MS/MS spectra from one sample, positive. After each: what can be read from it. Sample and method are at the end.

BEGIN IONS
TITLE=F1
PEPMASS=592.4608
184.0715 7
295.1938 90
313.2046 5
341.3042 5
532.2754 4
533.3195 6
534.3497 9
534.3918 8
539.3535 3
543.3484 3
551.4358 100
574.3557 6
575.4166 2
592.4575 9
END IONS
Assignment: No confident match or formula. Eluted at 2.3 min.

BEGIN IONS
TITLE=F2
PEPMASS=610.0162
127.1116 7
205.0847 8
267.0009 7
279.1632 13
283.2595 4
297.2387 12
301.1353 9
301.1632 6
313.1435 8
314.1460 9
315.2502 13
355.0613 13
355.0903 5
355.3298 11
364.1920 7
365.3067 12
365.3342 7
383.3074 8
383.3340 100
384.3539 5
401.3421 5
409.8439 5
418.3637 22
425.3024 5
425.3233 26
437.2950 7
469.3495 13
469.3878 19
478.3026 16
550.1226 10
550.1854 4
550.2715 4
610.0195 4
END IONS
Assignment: No confident match or formula. Eluted at 2.6 min.

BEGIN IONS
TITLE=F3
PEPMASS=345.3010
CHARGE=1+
57.0726 5
71.0870 4
81.0710 2
85.1011 3
95.0855 4 C7H11+
97.1005 2
109.1023 3
123.1168 3
235.2424 2
253.2526 22 C17H33O+
271.2636 6 C17H35O2+
285.1677 6
327.2888 100 C20H39O3+
328.0812 10
345.3010 36 precursor
END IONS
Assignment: Composition C20H41O4+; not identified further. Likely class: Glycerolipids. Eluted at 3.1 min.

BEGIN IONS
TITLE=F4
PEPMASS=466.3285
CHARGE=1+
155.0101 2
294.3159 46 C20H40N+
312.3262 25 C20H42NO+
392.2910 6 C20H43NO4P+
423.2863 2 C21H44O6P+
448.3185 23 C23H47NO5P+
466.3288 100 precursor
END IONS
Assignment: Ion C23H49NO6P+, likely [M+H]+ of C23H48NO6P; structure open. Likely class: Glycerophospholipids. Eluted at 2.8 min.

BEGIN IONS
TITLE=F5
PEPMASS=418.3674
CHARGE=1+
355.3355 3
365.3191 8 C27H41+
383.3306 33 C27H43O+
401.3416 100 C27H45O2+
418.3672 15 precursor
END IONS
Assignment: Composition C27H48NO2+; not identified further. Likely class: Steroids and steroid derivatives. Eluted at 4.1 min.

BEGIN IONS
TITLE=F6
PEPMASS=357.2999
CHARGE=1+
55.0602 3
59.0620 4
67.0547 5
69.0709 4
79.0561 3
81.0716 5
83.0852 6 C6H11+
93.0717 4
95.0857 7 C7H11+
97.1008 3 C7H13+
102.0925 2
107.0877 5
109.1002 3
121.1009 11 C9H13+
123.1218 2
129.0544 2
135.1169 18 C10H15+
137.1290 5
149.1305 9
163.1506 3
165.1605 3
165.1715 3
177.1675 4
191.1786 2 C14H23+
205.1955 2
247.2434 36 C18H31+
265.2517 63 C18H33O+
283.2605 11
339.2086 2
339.2523 3
339.2887 91 C21H39O3+
340.3038 2
340.3307 3
341.0880 3
357.3024 100 precursor
END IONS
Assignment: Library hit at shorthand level: MG 18:1 | C21H40O4 | [M+H]+. Belongs to monoacylglycerol. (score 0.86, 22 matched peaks). Eluted at 2.8 min.

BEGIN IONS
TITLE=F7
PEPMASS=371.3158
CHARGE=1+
55.0565 3
57.0729 5
59.0624 10
71.0869 9
83.0511 6
101.0602 21 C5H9O2+
111.0448 32 C6H7O2+
129.0544 100 C6H9O3+
147.0650 26 C6H11O4+
241.1786 20 C14H25O3+
259.1900 31 C14H27O4+
326.3253 3
354.3417 2
371.3156 82 precursor
END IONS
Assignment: Composition C22H43O4+; not identified further. Likely class: Fatty Acyls. Eluted at 3.4 min.

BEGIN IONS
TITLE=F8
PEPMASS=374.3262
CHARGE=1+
67.0553 2
69.0720 3
81.0707 3
83.0859 4 C6H11+
95.0847 4
97.0999 3
107.0853 2
109.1021 3
121.1002 7
123.1164 2
135.1160 8 C10H15+
149.1316 4
163.1464 3
165.1617 2
247.2423 25 C18H31+
265.2521 57 C18H33O+
283.2614 10
339.2890 100 C21H39O3+
357.2991 93 C21H41O4+
374.3262 25 precursor
END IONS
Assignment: Lipid MG 18:1 (C21H40O4, [M+NH4]+); chains and positions are not fixed. Eluted at 2.8 min.

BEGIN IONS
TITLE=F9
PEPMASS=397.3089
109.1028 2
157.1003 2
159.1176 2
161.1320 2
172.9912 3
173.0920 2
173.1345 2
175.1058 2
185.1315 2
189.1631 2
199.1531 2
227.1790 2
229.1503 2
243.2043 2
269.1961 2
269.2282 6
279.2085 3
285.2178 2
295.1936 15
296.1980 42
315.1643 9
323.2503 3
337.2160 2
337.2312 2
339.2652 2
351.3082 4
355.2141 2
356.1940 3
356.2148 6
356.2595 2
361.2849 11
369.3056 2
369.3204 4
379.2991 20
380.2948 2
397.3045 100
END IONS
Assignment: No confident match or formula. Eluted at 2.3 min.

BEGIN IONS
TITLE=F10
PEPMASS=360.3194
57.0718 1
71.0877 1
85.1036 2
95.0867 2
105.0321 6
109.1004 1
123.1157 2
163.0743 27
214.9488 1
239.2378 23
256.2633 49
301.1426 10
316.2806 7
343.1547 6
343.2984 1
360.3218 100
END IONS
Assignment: Unknown. Eluted at 4.5 min.

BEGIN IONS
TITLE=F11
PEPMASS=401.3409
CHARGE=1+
81.0710 2
95.0860 3 C7H11+
107.0857 1 C8H11+
109.1012 1 C8H13+
121.1013 1 C9H13+
123.1165 1 C9H15+
131.0856 1 C10H11+
133.1009 1 C10H13+
135.1158 2
145.1008 2 C11H13+
147.1154 2
157.1006 3 C12H13+
159.1161 3 C12H15+
161.0953 1 C11H13O+
163.1105 1
171.1158 1
173.1312 1
175.1108 5 C12H15O+
189.1270 1 C13H17O+
197.1321 1 C15H17+
201.1258 1
211.1473 1 C16H19+
213.1629 1 C16H21+
219.2109 1 C16H27+
229.1587 1 C16H21O+
239.1795 1
247.2409 1 C18H31+
253.1950 2
271.2043 1 C19H27O+
275.2362 1 C19H31O+
285.2586 1 C21H33+
303.2668 1 C21H35O+
341.2831 2 C24H37O+
365.3201 11 C27H41+
383.3311 20 C27H43O+
401.3401 100 precursor
END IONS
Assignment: Ion C27H45O2+, likely [M+H]+ of C27H44O2; structure open. Likely class: Steroids and steroid derivatives. Eluted at 3.7 min.

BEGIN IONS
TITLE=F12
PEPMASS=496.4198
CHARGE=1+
89.0599 3
133.0861 4
177.1107 4
184.0729 2
195.1205 1
283.1768 8 C12H27O7+
285.2817 3
329.3047 2
452.3634 1
479.3929 63 C26H55O7+
496.4184 100 precursor
END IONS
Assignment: Ion C26H58NO7+, likely [M+NH4]+ of C26H54O7; structure open. Likely class: Organooxygen compounds. Eluted at 2.6 min.
Candidates for C26H54O7 [M+NH4]+, with the chance of each: 3,6,9,12,15,18-Hexaoxadotriacontan-1-ol, CCCCCCCCCCCCCCOCCOCCOCCOCCOCCOCCO, p=0.30; CCCCCCCCCCCCC(C)OCCOCCOCCOCCOCCOCCO (in silico), p=0.07; other, p=0.63

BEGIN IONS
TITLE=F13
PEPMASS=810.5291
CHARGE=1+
311.2571 100 C19H35O3+
385.2729 81
621.4909 3
669.5445 3
775.4868 11 C44H72O9P+
792.5626 2
793.4982 39 C44H74O10P+
810.5336 66 precursor
END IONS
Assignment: Ion C44H77NO10P+, likely [M+NH4]+ of C44H73O10P; structure open. Likely class: Glycerophospholipids. Eluted at 4.5 min.

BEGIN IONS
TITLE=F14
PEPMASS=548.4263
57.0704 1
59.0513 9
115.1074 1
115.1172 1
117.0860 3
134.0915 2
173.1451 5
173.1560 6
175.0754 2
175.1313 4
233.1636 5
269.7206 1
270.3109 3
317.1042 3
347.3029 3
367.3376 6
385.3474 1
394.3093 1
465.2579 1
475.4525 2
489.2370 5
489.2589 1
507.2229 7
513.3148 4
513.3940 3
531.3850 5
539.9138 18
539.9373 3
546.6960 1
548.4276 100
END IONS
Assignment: Not annotated. Eluted at 3.4 min.

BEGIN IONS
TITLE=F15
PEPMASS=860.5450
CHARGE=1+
269.2260 2
361.2738 92 C23H37O3+
385.2740 100
671.5023 4
825.5045 14 C48H74O9P+
843.5186 42 C48H76O10P+
860.5457 51 precursor
END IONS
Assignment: Tentative composition C48H79NO10P+. Eluted at 4.7 min.

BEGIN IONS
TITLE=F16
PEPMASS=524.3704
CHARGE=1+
86.0980 2
104.1079 10 C5H14NO+
124.9998 2 C2H6O4P+
166.0626 1
184.0730 40 C5H15NO4P+
258.1097 1
341.3050 4 C21H41O3+
447.2851 1
506.3611 26 C26H53NO6P+
522.7029 2
524.3707 100 precursor
END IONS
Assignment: Fragments are those of a lysophosphatidylcholine. Mass fits LPC 18:0, C26H54NO7P, as [M+H]+. Eluted at 2.3 min.

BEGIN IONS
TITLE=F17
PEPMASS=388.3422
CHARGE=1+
57.0727 3
71.0871 4
83.0498 3
101.0593 11 C5H9O2+
111.0437 21 C6H7O2+
129.0540 63 C6H9O3+
147.0644 19 C6H11O4+
241.1795 20
259.1893 24 C14H27O4+
371.3154 100 C22H43O4+
388.3427 17 precursor
END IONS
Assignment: Composition C22H46NO4+; not identified further. Likely class: Fatty Acyls. Eluted at 3.4 min.

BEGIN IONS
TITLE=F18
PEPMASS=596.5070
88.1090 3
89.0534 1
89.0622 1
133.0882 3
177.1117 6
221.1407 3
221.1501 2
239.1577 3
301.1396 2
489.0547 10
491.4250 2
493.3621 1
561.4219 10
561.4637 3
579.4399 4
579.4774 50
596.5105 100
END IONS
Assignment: Unassigned. Eluted at 4.3 min.

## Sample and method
Source: Mus musculus
Treatment: BSA (control)
Method: QTOF positive mode
Genotype: wild type
Material: macrophages
Dataset: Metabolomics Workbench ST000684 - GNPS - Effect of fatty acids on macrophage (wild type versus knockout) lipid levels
